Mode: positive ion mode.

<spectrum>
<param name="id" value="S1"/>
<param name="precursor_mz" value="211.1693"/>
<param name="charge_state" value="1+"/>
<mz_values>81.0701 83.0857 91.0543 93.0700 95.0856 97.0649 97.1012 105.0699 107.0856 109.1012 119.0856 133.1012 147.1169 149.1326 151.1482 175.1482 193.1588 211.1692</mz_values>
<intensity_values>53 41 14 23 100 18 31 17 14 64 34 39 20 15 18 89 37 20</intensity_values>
<ann>"C6H9+" "C6H11+" "C7H7+" "C7H9+" "C7H11+" "C6H9O+" "C7H13+" "C8H9+" "C8H11+" "C8H13+" "" "C10H13+" "C11H15+" "C11H17+" "C11H19+" "C13H19+" "C13H21O+" "precursor"</ann>
</spectrum>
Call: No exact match. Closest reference: 3-hydroxylauric acid, CCCCCCCCCC(O)CC(=O)O ([M+H-H2O]+ 199.1693), shifted by +12.0000 (+C). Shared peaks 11, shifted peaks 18. Ion formula C13H23O2+. The formula is firmer than the structure. Retention time: 562 s.

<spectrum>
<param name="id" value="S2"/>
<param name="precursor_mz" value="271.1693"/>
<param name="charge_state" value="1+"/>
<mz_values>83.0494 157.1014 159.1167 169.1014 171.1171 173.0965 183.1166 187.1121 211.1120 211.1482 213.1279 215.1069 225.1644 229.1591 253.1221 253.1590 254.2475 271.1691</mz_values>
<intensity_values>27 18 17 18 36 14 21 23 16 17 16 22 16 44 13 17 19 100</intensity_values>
<ann>"C5H7O+" "C12H13+" "C12H15+" "C13H13+" "C13H15+" "C12H13O+" "C14H15+" "C13H15O+" "C15H15O+" "C16H19+" "C15H17O+" "C14H15O2+" "C17H21+" "C16H21O+" "" "C18H21O+" "" "precursor"</ann>
</spectrum>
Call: The ion is C18H23O2+. Retention time: 567 s.

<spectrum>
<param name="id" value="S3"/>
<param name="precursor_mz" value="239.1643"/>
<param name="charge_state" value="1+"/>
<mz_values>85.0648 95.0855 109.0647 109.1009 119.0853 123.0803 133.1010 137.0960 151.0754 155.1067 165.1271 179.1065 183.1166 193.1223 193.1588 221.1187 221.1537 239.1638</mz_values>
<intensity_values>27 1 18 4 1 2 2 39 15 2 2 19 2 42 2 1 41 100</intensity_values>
<ann>"C5H9O+" "" "C7H9O+" "C8H13+" "" "C8H11O+" "C10H13+" "C9H13O+" "C9H11O2+" "" "C11H17O+" "C11H15O2+" "" "C12H17O2+" "C13H21O+" "" "C14H21O2+" "precursor"</ann>
</spectrum>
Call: The ion is C14H23O3+. Retention time: 543 s.

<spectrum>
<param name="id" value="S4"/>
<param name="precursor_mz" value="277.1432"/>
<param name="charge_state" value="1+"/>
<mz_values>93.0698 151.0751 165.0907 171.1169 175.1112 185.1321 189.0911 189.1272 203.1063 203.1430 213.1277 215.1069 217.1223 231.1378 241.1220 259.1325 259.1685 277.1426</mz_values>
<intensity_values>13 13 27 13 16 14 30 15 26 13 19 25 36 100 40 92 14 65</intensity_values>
<ann>"C7H9+" "C9H11O2+" "" "C13H15+" "C12H15O+" "C14H17+" "C12H13O2+" "C13H17O+" "C13H15O2+" "C14H19O+" "C15H17O+" "" "C14H17O2+" "C15H19O2+" "C16H17O2+" "C16H19O3+" "" "precursor"</ann>
</spectrum>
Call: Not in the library, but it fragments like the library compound (CC(C(=O)O)=C1CCC2(C)CCC(=O)C(C)C2C1=O) offset by +12.0000 = +C. (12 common, 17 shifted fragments) Formula C16H20O4, [M+H]+. The scaffold is a hypothesis. Retention time: 545 s.

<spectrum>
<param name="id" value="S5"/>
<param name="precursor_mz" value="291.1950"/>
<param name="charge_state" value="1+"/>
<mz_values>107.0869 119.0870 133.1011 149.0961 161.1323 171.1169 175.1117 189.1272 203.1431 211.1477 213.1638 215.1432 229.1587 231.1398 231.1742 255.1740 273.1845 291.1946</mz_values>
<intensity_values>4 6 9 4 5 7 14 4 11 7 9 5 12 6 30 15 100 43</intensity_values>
<ann>"" "" "C10H13+" "C10H13O+" "C12H17+" "C13H15+" "C12H15O+" "C13H17O+" "C14H19O+" "C16H19+" "C16H21+" "C15H19O+" "C16H21O+" "" "C16H23O+" "C18H23O+" "C18H25O2+" "precursor"</ann>
</spectrum>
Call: The ion is C18H27O3+. Retention time: 546 s.

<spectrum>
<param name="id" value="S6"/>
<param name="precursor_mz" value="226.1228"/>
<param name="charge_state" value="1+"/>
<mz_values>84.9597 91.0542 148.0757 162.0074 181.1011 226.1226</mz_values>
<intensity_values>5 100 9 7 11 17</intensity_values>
<ann>"" "C7H7+" "C9H10NO+" "" "C14H13+" "precursor"</ann>
</spectrum>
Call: The ion is C15H16NO+. Retention time: 542 s.

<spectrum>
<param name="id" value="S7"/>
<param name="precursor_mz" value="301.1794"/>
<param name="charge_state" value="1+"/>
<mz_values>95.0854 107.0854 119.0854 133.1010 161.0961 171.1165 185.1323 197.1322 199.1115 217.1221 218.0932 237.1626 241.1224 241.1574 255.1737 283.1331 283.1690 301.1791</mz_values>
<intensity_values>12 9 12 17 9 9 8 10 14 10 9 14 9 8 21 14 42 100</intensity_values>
<ann>"C7H11+" "C8H11+" "C9H11+" "C10H13+" "C11H13O+" "C13H15+" "C14H17+" "C15H17+" "C14H15O+" "C14H17O2+" "C13H14O3+•" "" "C16H17O2+" "" "C18H23O+" "" "C19H23O2+" "precursor"</ann>
</spectrum>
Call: The ion is C19H25O3+. Retention time: 546 s.

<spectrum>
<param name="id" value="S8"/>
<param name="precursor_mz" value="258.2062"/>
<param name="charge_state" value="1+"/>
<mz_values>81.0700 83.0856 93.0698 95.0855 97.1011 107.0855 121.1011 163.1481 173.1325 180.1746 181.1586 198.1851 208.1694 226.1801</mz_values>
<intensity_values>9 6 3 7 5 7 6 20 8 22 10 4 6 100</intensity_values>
<ann>"C6H9+" "C6H11+" "" "C7H11+" "C7H13+" "C8H11+" "C9H13+" "C12H19+" "C13H17+" "C12H22N+" "C12H21O+" "C12H24NO+" "C13H22NO+" "C13H24NO2+"</ann>
</spectrum>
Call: The ion is C14H28NO3+. Likely class: Fatty Acyls. Retention time: 547 s.

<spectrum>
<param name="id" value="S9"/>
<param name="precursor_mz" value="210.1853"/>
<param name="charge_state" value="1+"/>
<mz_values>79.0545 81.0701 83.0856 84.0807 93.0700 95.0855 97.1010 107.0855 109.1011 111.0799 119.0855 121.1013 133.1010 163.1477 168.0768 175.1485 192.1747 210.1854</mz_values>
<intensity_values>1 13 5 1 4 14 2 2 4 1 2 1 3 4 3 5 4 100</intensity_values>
<ann>"C6H7+" "C6H9+" "C6H11+" "C5H10N+" "C7H9+" "C7H11+" "C7H13+" "C8H11+" "C8H13+" "C7H11O+" "" "C9H13+" "C10H13+" "C12H19+" "" "C13H19+" "C13H22N+" "precursor"</ann>
</spectrum>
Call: The ion is C13H24NO+. Retention time: 561 s.

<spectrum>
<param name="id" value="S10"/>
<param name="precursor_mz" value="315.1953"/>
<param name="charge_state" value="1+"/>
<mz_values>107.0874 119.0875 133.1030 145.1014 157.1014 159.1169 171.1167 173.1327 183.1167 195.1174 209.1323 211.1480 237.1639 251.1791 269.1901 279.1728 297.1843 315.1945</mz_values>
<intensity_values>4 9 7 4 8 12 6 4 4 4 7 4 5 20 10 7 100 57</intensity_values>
<ann>"" "" "" "C11H13+" "C12H13+" "C12H15+" "C13H15+" "C13H17+" "C14H15+" "" "C16H17+" "C16H19+" "C18H21+" "C19H23+" "C19H25O+" "" "C20H25O2+" "precursor"</ann>
</spectrum>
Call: The ion is C20H27O3+. Retention time: 548 s.

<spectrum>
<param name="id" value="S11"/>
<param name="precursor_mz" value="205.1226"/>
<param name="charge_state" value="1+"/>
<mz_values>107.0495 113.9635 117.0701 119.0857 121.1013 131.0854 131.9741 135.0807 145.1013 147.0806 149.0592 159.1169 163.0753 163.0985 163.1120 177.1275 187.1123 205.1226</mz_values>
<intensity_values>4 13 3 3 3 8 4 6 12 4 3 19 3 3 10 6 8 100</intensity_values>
<ann>"C7H7O+" "" "C9H9+" "C9H11+" "C9H13+" "C10H11+" "" "C9H11O+" "C11H13+" "C10H11O+" "C9H9O2+" "C12H15+" "C10H11O2+" "" "C11H15O+" "C12H17O+" "C13H15O+" "precursor"</ann>
</spectrum>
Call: The ion is C13H17O2+. Retention time: 554 s.

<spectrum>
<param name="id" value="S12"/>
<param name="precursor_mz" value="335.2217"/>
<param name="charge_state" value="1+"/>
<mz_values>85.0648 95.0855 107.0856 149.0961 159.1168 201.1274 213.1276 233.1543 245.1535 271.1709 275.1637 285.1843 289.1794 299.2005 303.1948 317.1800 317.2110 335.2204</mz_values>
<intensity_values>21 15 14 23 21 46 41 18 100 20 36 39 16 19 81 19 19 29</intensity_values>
<ann>"C5H9O+" "C7H11+" "C8H11+" "C10H13O+" "C12H15+" "C14H17O+" "" "C15H21O2+" "C16H21O2+" "" "C17H23O3+" "C19H25O2+" "C18H25O3+" "C20H27O2+" "C19H27O3+" "" "C20H29O3+" "precursor"</ann>
</spectrum>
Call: The ion is C20H31O4+. Retention time: 555 s.

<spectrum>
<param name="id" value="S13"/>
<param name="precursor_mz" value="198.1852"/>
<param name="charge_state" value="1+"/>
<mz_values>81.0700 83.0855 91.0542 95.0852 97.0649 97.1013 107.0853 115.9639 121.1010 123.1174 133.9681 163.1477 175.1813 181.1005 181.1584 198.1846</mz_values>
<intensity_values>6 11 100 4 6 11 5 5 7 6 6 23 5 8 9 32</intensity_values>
<ann>"C6H9+" "C6H11+" "C7H7+" "C7H11+" "C6H9O+" "C7H13+" "C8H11+" "" "C9H13+" "C9H15+" "" "C12H19+" "" "" "C12H21O+" "precursor"</ann>
</spectrum>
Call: The ion is C12H24NO+. Retention time: 547 s.

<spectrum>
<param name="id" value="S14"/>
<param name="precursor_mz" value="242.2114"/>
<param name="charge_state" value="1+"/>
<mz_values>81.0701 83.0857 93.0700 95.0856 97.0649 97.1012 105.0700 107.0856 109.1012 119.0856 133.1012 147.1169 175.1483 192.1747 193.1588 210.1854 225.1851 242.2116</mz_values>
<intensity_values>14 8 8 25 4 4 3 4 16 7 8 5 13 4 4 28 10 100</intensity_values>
<ann>"C6H9+" "C6H11+" "C7H9+" "C7H11+" "C6H9O+" "C7H13+" "C8H9+" "C8H11+" "C8H13+" "C9H11+" "C10H13+" "C11H15+" "C13H19+" "C13H22N+" "C13H21O+" "C13H24NO+" "C14H25O2+" "precursor"</ann>
</spectrum>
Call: The ion is C14H28NO2+. Retention time: 561 s.

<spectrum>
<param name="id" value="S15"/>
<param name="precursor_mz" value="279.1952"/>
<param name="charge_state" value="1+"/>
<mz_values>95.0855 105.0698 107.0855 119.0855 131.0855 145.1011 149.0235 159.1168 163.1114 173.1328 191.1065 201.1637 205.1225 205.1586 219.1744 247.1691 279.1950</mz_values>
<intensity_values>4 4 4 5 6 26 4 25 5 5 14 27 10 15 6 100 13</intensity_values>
<ann>"C7H11+" "C8H9+" "C8H11+" "C9H11+" "C10H11+" "C11H13+" "" "C12H15+" "C11H15O+" "C13H17+" "C12H15O2+" "C15H21+" "C13H17O2+" "C14H21O+" "C15H23O+" "C16H23O2+" "precursor"</ann>
</spectrum>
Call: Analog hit: Methyl jasmonate | CCC=CCC1C(=O)CCC1CC(=O)OC | [M+H]+ | delta +54.0470 | +C4H6. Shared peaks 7, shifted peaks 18. That gives C17H26O3 ([M+H]+). The formula is firmer than the structure. Retention time: 550 s.

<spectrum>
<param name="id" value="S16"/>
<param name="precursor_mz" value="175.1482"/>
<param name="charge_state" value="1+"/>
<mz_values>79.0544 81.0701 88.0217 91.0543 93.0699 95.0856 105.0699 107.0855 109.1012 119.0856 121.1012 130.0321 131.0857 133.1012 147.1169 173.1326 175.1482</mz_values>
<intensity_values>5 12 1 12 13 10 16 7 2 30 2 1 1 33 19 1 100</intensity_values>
<ann>"C6H7+" "C6H9+" "" "C7H7+" "C7H9+" "C7H11+" "C8H9+" "C8H11+" "C8H13+" "C9H11+" "C9H13+" "" "" "C10H13+" "C11H15+" "" "precursor"</ann>
</spectrum>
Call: The ion is C13H19+. Retention time: 560 s.

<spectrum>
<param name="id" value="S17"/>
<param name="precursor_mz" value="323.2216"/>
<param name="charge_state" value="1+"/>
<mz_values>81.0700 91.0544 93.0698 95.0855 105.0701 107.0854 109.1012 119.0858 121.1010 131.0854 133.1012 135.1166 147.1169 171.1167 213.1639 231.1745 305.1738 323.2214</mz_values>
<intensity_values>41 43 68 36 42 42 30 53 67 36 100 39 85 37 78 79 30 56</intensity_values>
<ann>"C6H9+" "C7H7+" "C7H9+" "C7H11+" "C8H9+" "C8H11+" "C8H13+" "C9H11+" "C9H13+" "C10H11+" "C10H13+" "C10H15+" "C11H15+" "C13H15+" "C16H21+" "C16H23O+" "" "precursor"</ann>
</spectrum>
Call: The ion is C19H31O4+. Retention time: 550 s.

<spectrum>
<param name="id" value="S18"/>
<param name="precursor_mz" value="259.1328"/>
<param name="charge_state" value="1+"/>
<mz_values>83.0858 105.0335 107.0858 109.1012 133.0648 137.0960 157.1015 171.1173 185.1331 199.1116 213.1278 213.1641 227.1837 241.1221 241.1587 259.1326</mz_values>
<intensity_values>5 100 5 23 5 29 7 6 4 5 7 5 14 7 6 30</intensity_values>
<ann>"C6H11+" "C7H5O+" "C8H11+" "C8H13+" "C9H9O+" "C9H13O+" "C12H13+" "C13H15+" "C14H17+" "C14H15O+" "C15H17O+" "" "" "C16H17O2+" "" "precursor"</ann>
</spectrum>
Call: The ion is C16H19O3+. Retention time: 549 s.

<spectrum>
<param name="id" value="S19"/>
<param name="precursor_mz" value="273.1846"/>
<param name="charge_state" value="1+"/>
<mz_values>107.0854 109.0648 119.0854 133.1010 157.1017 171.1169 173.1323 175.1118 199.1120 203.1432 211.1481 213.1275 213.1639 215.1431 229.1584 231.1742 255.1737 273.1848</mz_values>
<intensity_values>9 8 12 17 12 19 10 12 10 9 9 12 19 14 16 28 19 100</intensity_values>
<ann>"C8H11+" "C7H9O+" "C9H11+" "C10H13+" "C12H13+" "C13H15+" "C13H17+" "C12H15O+" "C14H15O+" "C14H19O+" "C16H19+" "C15H17O+" "C16H21+" "C15H19O+" "C16H21O+" "C16H23O+" "C18H23O+" "precursor"</ann>
</spectrum>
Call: The ion is C18H25O2+. Retention time: 547 s.

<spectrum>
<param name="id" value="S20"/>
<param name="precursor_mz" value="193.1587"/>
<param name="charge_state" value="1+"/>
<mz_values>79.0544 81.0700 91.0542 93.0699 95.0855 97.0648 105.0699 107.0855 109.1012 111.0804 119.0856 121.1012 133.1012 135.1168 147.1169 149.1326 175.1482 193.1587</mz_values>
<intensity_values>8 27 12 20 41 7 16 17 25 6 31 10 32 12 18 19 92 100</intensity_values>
<ann>"C6H7+" "C6H9+" "C7H7+" "C7H9+" "C7H11+" "C6H9O+" "C8H9+" "C8H11+" "C8H13+" "C7H11O+" "C9H11+" "C9H13+" "C10H13+" "C10H15+" "C11H15+" "C11H17+" "C13H19+" "precursor"</ann>
</spectrum>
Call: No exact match. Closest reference: FA 14:1 ([M+H-H2O]+ 209.1900), shifted by -16.0313 (-CH4). 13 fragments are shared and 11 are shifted. That gives C13H21O+. Treat the relationship as a lead only. Retention time: 560 s.

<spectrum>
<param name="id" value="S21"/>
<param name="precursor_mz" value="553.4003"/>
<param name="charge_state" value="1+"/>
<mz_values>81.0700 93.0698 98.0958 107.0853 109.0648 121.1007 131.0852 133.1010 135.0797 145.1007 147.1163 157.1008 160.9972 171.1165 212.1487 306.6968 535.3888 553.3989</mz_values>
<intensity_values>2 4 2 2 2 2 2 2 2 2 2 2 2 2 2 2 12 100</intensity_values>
<ann>"C6H9+" "C7H9+" "C6H12N+" "C8H11+" "C7H9O+" "C9H13+" "C10H11+" "C10H13+" "C9H11O+" "C11H13+" "C11H15+" "C12H13+" "" "C13H15+" "" "" "C34H51N2O3+" "precursor"</ann>
</spectrum>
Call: Ion formula probably C34H53N2O4+. Retention time: 556 s.

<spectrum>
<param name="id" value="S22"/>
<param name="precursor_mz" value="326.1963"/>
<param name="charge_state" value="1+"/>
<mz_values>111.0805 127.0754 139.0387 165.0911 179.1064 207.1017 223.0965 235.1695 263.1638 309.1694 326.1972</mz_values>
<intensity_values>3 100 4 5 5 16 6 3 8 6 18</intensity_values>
<ann>"" "C7H11O2+" "C7H7O3+" "C10H13O2+" "C11H15O2+" "C12H15O3+" "C12H15O4+" "" "C16H23O3+" "C17H25O5+" "precursor"</ann>
</spectrum>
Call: The ion is C17H28NO5+. Retention time: 552 s.

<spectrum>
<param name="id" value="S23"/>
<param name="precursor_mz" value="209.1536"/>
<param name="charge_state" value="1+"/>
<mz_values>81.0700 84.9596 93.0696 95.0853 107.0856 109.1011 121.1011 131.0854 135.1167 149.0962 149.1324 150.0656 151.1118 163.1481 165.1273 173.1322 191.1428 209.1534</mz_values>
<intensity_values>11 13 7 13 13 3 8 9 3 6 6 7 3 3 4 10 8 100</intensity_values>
<ann>"C6H9+" "" "C7H9+" "C7H11+" "C8H11+" "C8H13+" "C9H13+" "C10H11+" "C10H15+" "C10H13O+" "C11H17+" "" "C10H15O+" "C12H19+" "C11H17O+" "C13H17+" "C13H19O+" "precursor"</ann>
</spectrum>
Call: The ion is C13H21O2+. Retention time: 546 s.

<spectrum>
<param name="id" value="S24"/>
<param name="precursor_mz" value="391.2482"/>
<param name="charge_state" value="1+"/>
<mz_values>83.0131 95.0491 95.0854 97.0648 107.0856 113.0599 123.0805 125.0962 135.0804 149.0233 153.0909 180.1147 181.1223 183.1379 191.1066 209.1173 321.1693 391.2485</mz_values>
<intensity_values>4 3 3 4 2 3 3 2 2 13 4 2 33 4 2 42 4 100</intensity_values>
<ann>"C4H3O2+" "C6H7O+" "C7H11+" "C6H9O+" "C8H11+" "C6H9O2+" "C8H11O+" "C8H13O+" "C9H11O+" "C8H5O3+" "C9H13O2+" "" "C11H17O2+" "C11H19O2+" "C12H15O2+" "C12H17O3+" "C18H25O5+" "precursor"</ann>
</spectrum>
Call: C23H35O5+; most likely C23H34O5 as [M+H]+. No structure assigned. Retention time: 558 s.

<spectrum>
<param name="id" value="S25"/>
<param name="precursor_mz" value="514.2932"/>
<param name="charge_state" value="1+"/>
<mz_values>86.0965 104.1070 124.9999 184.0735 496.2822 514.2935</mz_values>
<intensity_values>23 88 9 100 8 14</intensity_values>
<ann>"C5H12N+" "C5H14NO+" "C2H6O4P+" "C5H15NO4P+" "C26H43NO6P+" "precursor"</ann>
</spectrum>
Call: lysophosphatidylcholine; LPC 18:5; C26H44NO7P; [M+H]+. Double-bond position and branching are not determined. Retention time: 563 s.

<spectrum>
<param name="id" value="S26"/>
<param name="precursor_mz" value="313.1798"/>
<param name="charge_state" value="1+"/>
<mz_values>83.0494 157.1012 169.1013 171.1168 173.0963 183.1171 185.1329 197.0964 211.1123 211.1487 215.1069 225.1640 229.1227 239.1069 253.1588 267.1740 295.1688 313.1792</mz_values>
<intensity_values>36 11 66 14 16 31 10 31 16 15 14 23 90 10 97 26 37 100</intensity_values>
<ann>"C5H7O+" "C12H13+" "C13H13+" "C13H15+" "C12H13O+" "C14H15+" "C14H17+" "C14H13O+" "C15H15O+" "C16H19+" "C14H15O2+" "C17H21+" "C15H17O2+" "C16H15O2+" "C18H21O+" "C19H23O+" "C20H23O2+" "precursor"</ann>
</spectrum>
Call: The ion is C20H25O3+. Retention time: 569 s.

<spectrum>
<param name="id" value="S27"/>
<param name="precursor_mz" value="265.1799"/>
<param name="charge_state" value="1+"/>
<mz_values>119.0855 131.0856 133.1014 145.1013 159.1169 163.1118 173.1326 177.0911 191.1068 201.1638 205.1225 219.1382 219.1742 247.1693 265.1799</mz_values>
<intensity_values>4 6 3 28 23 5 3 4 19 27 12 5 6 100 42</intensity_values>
<ann>"C9H11+" "C10H11+" "C10H13+" "C11H13+" "C12H15+" "C11H15O+" "C13H17+" "" "C12H15O2+" "C15H21+" "C13H17O2+" "C14H19O2+" "C15H23O+" "C16H23O2+" "precursor"</ann>
</spectrum>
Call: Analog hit: parthenolide | C=C1C(=O)OC2C1CCC(C)=CCCC1(C)OC21 | [M+H]+ | delta +16.0313 | +CH4. (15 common, 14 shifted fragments) Ion C16H25O3+, neutral C16H24O3. The scaffold is a hypothesis. Retention time: 569 s.

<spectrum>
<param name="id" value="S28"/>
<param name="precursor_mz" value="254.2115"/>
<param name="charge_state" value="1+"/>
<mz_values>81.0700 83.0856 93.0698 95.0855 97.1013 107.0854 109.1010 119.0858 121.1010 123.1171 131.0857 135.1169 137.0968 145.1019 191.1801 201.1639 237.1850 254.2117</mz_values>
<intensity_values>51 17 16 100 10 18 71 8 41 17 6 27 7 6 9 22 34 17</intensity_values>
<ann>"C6H9+" "C6H11+" "C7H9+" "C7H11+" "C7H13+" "C8H11+" "C8H13+" "C9H11+" "C9H13+" "C9H15+" "C10H11+" "C10H15+" "C9H13O+" "" "C14H23+" "C15H21+" "C15H25O2+" "precursor"</ann>
</spectrum>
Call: The ion is C15H28NO2+. Retention time: 558 s.

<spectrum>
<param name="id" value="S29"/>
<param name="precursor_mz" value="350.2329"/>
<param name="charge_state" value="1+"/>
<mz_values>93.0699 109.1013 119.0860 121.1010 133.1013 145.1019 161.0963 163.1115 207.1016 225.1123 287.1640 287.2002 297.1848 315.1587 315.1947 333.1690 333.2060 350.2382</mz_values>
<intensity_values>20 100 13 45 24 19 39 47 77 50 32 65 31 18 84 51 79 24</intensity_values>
<ann>"C7H9+" "C8H13+" "C9H11+" "C9H13+" "C10H13+" "C11H13+" "C11H13O+" "C11H15O+" "C12H15O3+" "C12H17O4+" "C18H23O3+" "C19H27O2+" "C20H25O2+" "" "C20H27O3+" "" "C20H29O4+" ""</ann>
</spectrum>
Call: C20H32NO4+; most likely C20H28O4 as [M+NH4]+. No structure assigned. Retention time: 555 s.

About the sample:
Source given for the study: environmental samples
MS platform: Q Exactive
Study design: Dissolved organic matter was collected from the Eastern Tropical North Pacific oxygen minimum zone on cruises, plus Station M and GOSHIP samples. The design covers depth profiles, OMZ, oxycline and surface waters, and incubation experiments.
Extract: solid phase extraction (PPL), methanol
Method: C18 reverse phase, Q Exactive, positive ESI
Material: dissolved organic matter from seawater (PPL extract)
Project: Lab ETNP 2017 and 2018
